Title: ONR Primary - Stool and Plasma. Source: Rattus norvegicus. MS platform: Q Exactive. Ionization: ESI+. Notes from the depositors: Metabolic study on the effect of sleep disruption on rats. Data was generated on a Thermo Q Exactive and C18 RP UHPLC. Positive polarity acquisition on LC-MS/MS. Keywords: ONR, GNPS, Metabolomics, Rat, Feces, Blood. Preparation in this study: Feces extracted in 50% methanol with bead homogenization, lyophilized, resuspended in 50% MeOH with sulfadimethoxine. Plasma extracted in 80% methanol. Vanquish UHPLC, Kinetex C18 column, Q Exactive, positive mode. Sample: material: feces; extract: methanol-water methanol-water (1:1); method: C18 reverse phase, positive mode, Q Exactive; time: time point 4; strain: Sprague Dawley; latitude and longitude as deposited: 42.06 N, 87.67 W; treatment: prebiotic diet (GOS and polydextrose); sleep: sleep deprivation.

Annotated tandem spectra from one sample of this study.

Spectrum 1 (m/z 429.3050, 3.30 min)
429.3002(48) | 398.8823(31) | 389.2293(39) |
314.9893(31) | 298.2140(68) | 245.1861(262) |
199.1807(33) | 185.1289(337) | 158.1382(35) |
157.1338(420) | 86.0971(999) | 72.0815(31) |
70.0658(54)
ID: Likely formula C21H40N4O5 ([M+H]+, ion C21H41N4O5+).
Assigned peaks: 70.0658 C4H8N+; 86.0971 C5H12N+; 157.1338 C8H17N2O+; 185.1289 C9H17N2O2+; 245.1861 C12H25N2O3+; 298.2140 C15H28N3O3+

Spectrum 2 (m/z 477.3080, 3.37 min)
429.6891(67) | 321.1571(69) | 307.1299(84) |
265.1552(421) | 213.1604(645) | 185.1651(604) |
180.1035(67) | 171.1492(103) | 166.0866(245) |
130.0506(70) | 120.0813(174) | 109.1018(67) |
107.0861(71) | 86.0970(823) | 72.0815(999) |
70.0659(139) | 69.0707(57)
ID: Likely formula C25H40N4O5 ([M+H]+, ion C25H41N4O5+). Likely class: Polypeptides.
Assigned peaks: 69.0707 C5H9+; 70.0659 C4H8N+; 72.0815 C4H10N+; 86.0970 C5H12N+; 107.0861 C8H11+; 109.1018 C8H13+; 120.0813 C8H10N+; 130.0506 C5H8NO3+; 166.0866 C9H12NO2+; 171.1492 C9H19N2O+; 185.1651 C10H21N2O+; 213.1604 C11H21N2O2+; 265.1552 C14H21N2O3+; 307.1299 C15H19N2O5+; 321.1571 C15H21N4O4+
Possible structures for C25H40N4O5 [M+H]+ (probability): CCC(C)C(N)C(=O)NC(C(=O)NC(C(=O)NC(Cc1ccccc1)C(=O)O)C(C)C)C(C)C (in silico) 19%; CC(C)CC(N)C(=O)NC(C(=O)NC(C(=O)NC(Cc1ccccc1)C(=O)O)C(C)C)C(C)C (in silico) 3%; other 78%

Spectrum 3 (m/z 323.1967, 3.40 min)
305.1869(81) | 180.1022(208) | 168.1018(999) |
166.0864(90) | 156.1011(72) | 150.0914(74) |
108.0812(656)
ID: Best ion formula, uncertain: C17H27N2O4+. This ion alone may not settle the call.
Assigned peaks: 108.0812 C7H10N+; 150.0914 C9H12NO+; 166.0864 C9H12NO2+; 168.1018 C9H14NO2+; 180.1022 C10H14NO2+; 305.1869 C17H25N2O3+ (loss of H2O)

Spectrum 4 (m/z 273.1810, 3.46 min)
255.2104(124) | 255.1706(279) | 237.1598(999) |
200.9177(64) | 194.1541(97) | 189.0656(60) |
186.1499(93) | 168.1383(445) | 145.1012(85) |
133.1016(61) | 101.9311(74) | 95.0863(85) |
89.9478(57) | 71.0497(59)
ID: Likely formula C13H24N2O4 ([M+H]+, ion C13H25N2O4+).
Assigned peaks: 71.0497 C4H7O+; 95.0863 C7H11+; 133.1016 C10H13+; 145.1012 C11H13+; 168.1383 C10H18NO+; 186.1499 C10H20NO2+ (loss of C3H5NO2); 194.1541 C12H20NO+ (loss of CH5NO3); 237.1598 C13H21N2O2+ (loss of 2 H2O); 255.1706 C13H23N2O3+ (loss of H2O)

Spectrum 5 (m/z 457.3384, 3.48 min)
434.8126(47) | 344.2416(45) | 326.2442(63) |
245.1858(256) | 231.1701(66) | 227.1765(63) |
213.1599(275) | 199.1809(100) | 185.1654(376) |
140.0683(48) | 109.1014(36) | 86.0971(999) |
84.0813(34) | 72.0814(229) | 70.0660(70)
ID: Likely formula C23H44N4O5 ([M+H]+, ion C23H45N4O5+).
Assigned peaks: 70.0660 C4H8N+; 72.0814 C4H10N+; 86.0971 C5H12N+; 185.1654 C10H21N2O+; 199.1809 C11H23N2O+; 213.1599 C11H21N2O2+; 227.1765 C12H23N2O2+; 231.1701 C11H23N2O3+; 245.1858 C12H25N2O3+; 326.2442 C17H32N3O3+

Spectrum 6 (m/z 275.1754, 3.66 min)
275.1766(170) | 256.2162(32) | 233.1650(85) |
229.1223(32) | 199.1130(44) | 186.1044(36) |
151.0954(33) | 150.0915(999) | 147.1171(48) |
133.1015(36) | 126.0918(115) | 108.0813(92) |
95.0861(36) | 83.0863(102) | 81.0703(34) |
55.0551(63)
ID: Likely formula C16H22N2O2 ([M+H]+, ion C16H23N2O2+).
Assigned peaks: 55.0551 C4H7+; 83.0863 C6H11+; 108.0813 C7H10N+; 126.0918 C7H12NO+; 147.1171 C11H15+; 150.0915 C9H12NO+; 199.1130 C14H15O+ (loss of C2H8N2O); 233.1650 C14H21N2O+ (loss of C2H2O); 275.1766 precursor

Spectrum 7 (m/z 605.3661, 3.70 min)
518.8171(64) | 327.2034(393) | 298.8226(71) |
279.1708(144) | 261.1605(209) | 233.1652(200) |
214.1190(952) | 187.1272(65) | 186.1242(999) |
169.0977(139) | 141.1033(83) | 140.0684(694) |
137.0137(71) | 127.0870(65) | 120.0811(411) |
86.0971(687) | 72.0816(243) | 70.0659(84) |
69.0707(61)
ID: Likely formula C30H48N6O7 ([M+H]+, ion C30H49N6O7+).
Assigned peaks: 69.0707 C5H9+; 70.0659 C4H8N+; 72.0816 C4H10N+; 86.0971 C5H12N+; 120.0811 C8H10N+; 127.0870 C6H11N2O+; 141.1033 C7H13N2O+; 169.0977 C8H13N2O2+; 186.1242 C8H16N3O2+; 214.1190 C9H16N3O3+; 233.1652 C14H21N2O+; 261.1605 C15H21N2O2+; 279.1708 C15H23N2O3+; 327.2034 C15H27N4O4+

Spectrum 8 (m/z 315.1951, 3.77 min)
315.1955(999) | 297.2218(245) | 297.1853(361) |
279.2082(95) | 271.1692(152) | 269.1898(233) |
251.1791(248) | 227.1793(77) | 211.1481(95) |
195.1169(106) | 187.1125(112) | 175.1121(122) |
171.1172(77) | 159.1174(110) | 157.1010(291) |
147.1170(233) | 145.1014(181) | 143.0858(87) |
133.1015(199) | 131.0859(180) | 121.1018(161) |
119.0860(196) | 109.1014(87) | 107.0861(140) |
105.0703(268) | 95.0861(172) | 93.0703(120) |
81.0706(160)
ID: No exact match. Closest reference: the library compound, C=C1CCC2C(C)(C(=O)O)CCCC2(C)C1CCC(=CCO)CO ([M+H-H2O]+ 319.2268), shifted by -4.0313 (-H4). Ion formula C20H27O3+. The formula is firmer than the structure.
Assigned peaks: 81.0706 C6H9+; 93.0703 C7H9+; 95.0861 C7H11+; 105.0703 C8H9+; 107.0861 C8H11+; 109.1014 C8H13+; 119.0860 C9H11+; 121.1018 C9H13+; 131.0859 C10H11+; 133.1015 C10H13+; 143.0858 C11H11+; 145.1014 C11H13+; 147.1170 C11H15+; 157.1010 C12H13+; 159.1174 C12H15+; 171.1172 C13H15+; 187.1125 C13H15O+; 195.1169 C15H15+; 211.1481 C16H19+; 269.1898 C19H25O+ (loss of CH2O2); 297.1853 C20H25O2+ (loss of H2O); 315.1955 precursor
